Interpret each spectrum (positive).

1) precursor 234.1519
217.1257 (100)[C11H21O2S+] 139.1117 (80)[C9H15O+] 97.1012 (34)[C7H13+] 121.1011 (31)[C9H13+] 125.0960 (31)[C8H13O+] 81.0700 (30)[C6H9+] 157.1224 (29)[C9H17O2+] 187.1481 (29) 93.0699 (25)[C7H9+] 69.0702 (19)[C5H9+] 61.0111 (16)[C2H5S+] 115.0576 (16)[C6H11S+] 133.1012 (15)[C10H13+] 109.1012 (15)[C8H13+] 105.0698 (14)[C8H9+] 145.1012 (14) 107.0856 (13)[C8H11+] 95.0856 (12)[C7H11+]
-> Ion formula probably C11H24NO2S+. Retention 223 s.

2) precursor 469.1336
193.0495 (100)[C10H9O4+] 293.1014 (57)[C15H17O6+] 101.0597 (40)[C5H9O2+] 97.0283 (15)[C5H5O2+] 275.0913 (14)[C15H15O5+] 83.0492 (13)[C5H7O+] 293.1701 (9) 247.0952 (6) 294.1047 (5) 85.0285 (5)[C4H5O2+] 194.0531 (5) 369.0975 (5)[C20H17O7+] 141.0184 (4) 113.0232 (4) 205.0490 (3) 55.0548 (3) 133.1014 (3) 167.0704 (3)
-> Likely formula C21H24O12 ([M+H]+, ion C21H25O12+). Likely class: Coumarins and derivatives. Retention 223 s.

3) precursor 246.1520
109.1012 (100)[C8H13+] 229.1255 (36)[C12H21O2S+] 133.1011 (33)[C10H13+] 107.0855 (21)[C8H11+] 163.0026 (20) 151.1117 (16)[C10H15O+] 67.0545 (13)[C5H7+] 81.0700 (10)[C6H9+] 123.1167 (10)[C9H15+] 105.0699 (7)[C8H9+] 69.0702 (7)[C5H9+] 91.0542 (7)[C7H7+] 144.9920 (6) 84.9597 (5) 93.0699 (5)[C7H9+] 61.0111 (5)[C2H5S+] 110.1045 (4) 58.0656 (4)
-> Ion formula probably C12H24NO2S+. Retention 224 s.

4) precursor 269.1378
129.0546 (100)[C6H9O3+] 133.1011 (93)[C10H13+] 145.1012 (80)[C11H13+] 131.0853 (74)[C10H11+] 191.1065 (72)[C12H15O2+] 173.0959 (69)[C12H13O+] 187.1118 (68)[C13H15O+] 111.0441 (67)[C6H7O2+] 233.1172 (65)[C14H17O3+] 105.0698 (62)[C8H9+] 91.0542 (56)[C7H7+] 107.0490 (51)[C7H7O+] 215.1066 (51)[C14H15O2+] 81.0701 (49)[C6H9+] 133.0649 (47)[C9H9O+] 169.1011 (43)[C13H13+] 79.0543 (40)[C6H7+] 93.0699 (39)[C7H9+]
-> Likely formula C14H20O5 ([M+H]+, ion C14H21O5+). Retention 225 s.

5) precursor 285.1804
130.0499 (100)[C5H8NO3+] 147.0764 (35)[C5H11N2O3+] 129.0657 (25)[C5H9N2O2+] 84.0445 (25)[C4H6NO+] 139.1117 (21)[C9H15O+] 69.0702 (17)[C5H9+] 285.1806 (16)[C14H25N2O4+ (precursor)] 156.1383 (10)[C9H18NO+] 101.0709 (9)[C4H9N2O+] 83.0605 (8)[C4H7N2+] 85.0285 (7)[C4H5O2+] 268.1539 (6)[C14H22NO4+] 111.1168 (5)[C8H15+] 81.0700 (3) 121.1011 (3) 95.0855 (2) 97.1012 (2) 55.0547 (2)
-> Composition C14H25N2O4+; not identified further. Likely class: Carboxylic acids and derivatives. Retention 225 s.

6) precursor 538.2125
141.0182 (100)[C6H5O4+] 159.0288 (38)[C6H7O5+] 169.1224 (14)[C10H17O2+] 123.1168 (13)[C9H15+] 85.0285 (12)[C4H5O2+] 113.0232 (8)[C5H5O3+] 177.0394 (7)[C6H9O6+] 131.0339 (7)[C5H7O4+] 95.0127 (5)[C5H3O2+] 317.0495 (5)[C12H13O10+] 97.0283 (4)[C5H5O2+] 151.1117 (4)[C10H15O+] 103.0389 (4) 81.0699 (3) 73.0286 (3) 142.0215 (2)
-> Likely formula C22H32O14 ([M+NH4]+, ion C22H36NO14+). Retention 226 s.

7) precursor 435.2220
181.0859 (100)[C10H13O3+] 223.1693 (93)[C14H23O2+] 223.0966 (73)[C12H15O4+] 205.1588 (48)[C14H21O+] 139.1118 (37)[C9H15O+] 113.0961 (36)[C7H13O+] 99.0803 (27)[C6H11O+] 121.1011 (21)[C9H13+] 163.1483 (21)[C12H19+] 224.0998 (20) 182.0894 (19) 95.0854 (19)[C7H11+] 187.1481 (18)[C14H19+] 241.1065 (18)[C12H17O5+] 85.1013 (17)[C6H13+] 81.0700 (16)[C6H9+] 149.0960 (14)[C10H13O+] 107.0855 (13)[C8H11+]
-> Ion formula probably C20H35O10+. Retention 226 s.

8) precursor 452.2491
223.1693 (100)[C14H23O2+] 113.0960 (36)[C7H13O+] 139.1117 (34)[C9H15O+] 205.1590 (31)[C14H21O+] 99.0804 (29)[C6H11O+] 241.1797 (23)[C14H25O3+] 85.1013 (20)[C6H13+] 95.0856 (18)[C7H11+] 71.0858 (17)[C5H11+] 187.1481 (16)[C14H19+] 163.1484 (15)[C12H19+] 121.1011 (14)[C9H13+] 141.0181 (14)[C6H5O4+] 179.1429 (13)[C12H19O+] 161.1321 (11)[C12H17+] 81.0699 (11)[C6H9+] 107.0854 (11)[C8H11+] 93.0699 (10)[C7H9+]
-> Likely formula C20H34O10 ([M+NH4]+, ion C20H38NO10+). Retention 226 s.

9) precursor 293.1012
193.0495 (100)[C10H9O4+] 293.1015 (19)[C15H17O6+ (precursor)] 101.0596 (14)[C5H9O2+] 194.0527 (5) 149.0596 (5)[C9H9O2+] 123.1170 (3) 81.0701 (2) 202.1071 (2) 137.0597 (2)
-> Formula only (level 4): ion C15H17O6+; adduct uncertain. Retention 227 s.

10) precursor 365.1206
199.0212 (100)[C6H8NaO6+] 189.0886 (60)[C10H14NaO2+] 365.1206 (23)[C16H22NaO8+ (precursor)] 181.0105 (21)[C6H6NaO5+] 81.0699 (13)[C6H9+] 123.1169 (11)[C9H15+] 107.0853 (10)[C8H11+] 147.1168 (10)[C11H15+] 95.0855 (10)[C7H11+] 347.2222 (9) 93.0699 (9)[C7H9+] 135.1167 (8)[C10H15+] 317.2116 (7) 67.0546 (7)[C5H7+] 311.1990 (7) 133.1007 (7)[C10H13+] 329.2107 (6) 119.0856 (3)
-> Likely formula C16H22O8 ([M+Na]+, ion C16H22NaO8+). Retention 227 s.

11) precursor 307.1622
307.1620 (100)[C14H24N2NaO4+ (precursor)] 211.0964 (49)[C11H15O4+] 95.0854 (22)[C7H11+] 85.0284 (19)[C4H5O2+] 152.0321 (14)[C5H7NNaO3+] 120.0806 (13)[C8H10N+] 169.0583 (12)[C5H10N2NaO3+] 151.0480 (11)[C5H8N2NaO2+] 290.1366 (10)[C14H21NNaO4+] 235.1327 (8)[C14H19O3+] 81.0700 (8)[C6H9+] 91.0542 (6)[C7H7+] 123.0804 (5)[C8H11O+] 166.0868 (5)[C9H12NO2+] 165.0914 (2)[C10H13O2+] 107.0854 (2)[C8H11+] 147.0803 (2)[C10H11O+] 275.1271 (2)
-> Likely formula C14H24N2O4 ([M+Na]+, ion C14H24N2NaO4+). Likely class: Carboxylic acids and derivatives. Retention 227 s.

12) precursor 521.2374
345.2054 (100)[C21H29O4+] 85.0283 (25)[C4H5O2+] 141.0182 (21)[C6H5O4+] 121.0647 (18)[C8H9O+] 109.1011 (17)[C8H13+] 201.0463 (15) 346.2075 (14) 147.0805 (13)[C10H11O+] 345.1654 (13) 249.1848 (13)[C16H25O2+] 275.2004 (8)[C18H27O2+] 81.0700 (8)[C6H9+] 95.0855 (8)[C7H11+] 73.0287 (7)[C3H5O2+] 93.0697 (6)[C7H9+] 105.0696 (6)[C8H9+] 107.0855 (6)[C8H11+] 135.0801 (6)[C9H11O+]
-> Likely formula C27H36O10 ([M+H]+, ion C27H37O10+). Likely class: Steroids and steroid derivatives. Retention 227 s.
Chance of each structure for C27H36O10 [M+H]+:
  CC12CCC(=O)C=C1CCC1C2C(=O)CC2(C)C(C(=O)COC3OC(C(=O)O)C(O)C(O)C3O)CCC12 (in silico) 9%
  CC12CCC(=O)C=C1C(=O)CC1C2CCC2(C)C(C(=O)COC3OC(C(=O)O)C(O)C(O)C3O)CCC12 3%
  CC12CCC(=O)C=C1CCC1C2C(=O)CC2(C)C(C(=O)COC(=O)C(O)C(O)C(O)C(O)C=O)CCC12 (in silico) 3%
  other 85%

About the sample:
Source: Homo sapiens
MS platform: Q Exactive
Study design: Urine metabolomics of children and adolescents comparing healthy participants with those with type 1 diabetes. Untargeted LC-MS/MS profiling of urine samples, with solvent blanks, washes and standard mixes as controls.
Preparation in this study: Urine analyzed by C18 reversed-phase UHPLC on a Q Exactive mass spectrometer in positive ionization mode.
Sample metadata: clinical group: type 1 diabetes; method: C18 RP-UHPLC positive mode, Q Exactive; material: urine
Data set: SEED Grants - - Urine
Keywords: GNPS, Urine, SEED Grants, Metabolomics
Accession: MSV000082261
